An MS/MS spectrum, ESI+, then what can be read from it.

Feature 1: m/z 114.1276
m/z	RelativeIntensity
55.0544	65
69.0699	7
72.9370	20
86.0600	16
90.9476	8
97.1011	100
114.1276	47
Composition C7H16N+; not identified further. Likely class: Organonitrogen compounds. Confidence 1.00. Observed at 1.5 min.
Peaks:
- 114.1276 precursor
- 97.1011 C7H13+
- 69.0699 C5H9+
- 55.0544 C4H7+

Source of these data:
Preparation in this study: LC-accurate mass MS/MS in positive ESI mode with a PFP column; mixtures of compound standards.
Sample: material: mixture of reference compounds (metabolites and exposome chemicals); run type: standard; method: positive ESI, PFP column
Title: 2022 CASMI Contest - Raw Data
Accession: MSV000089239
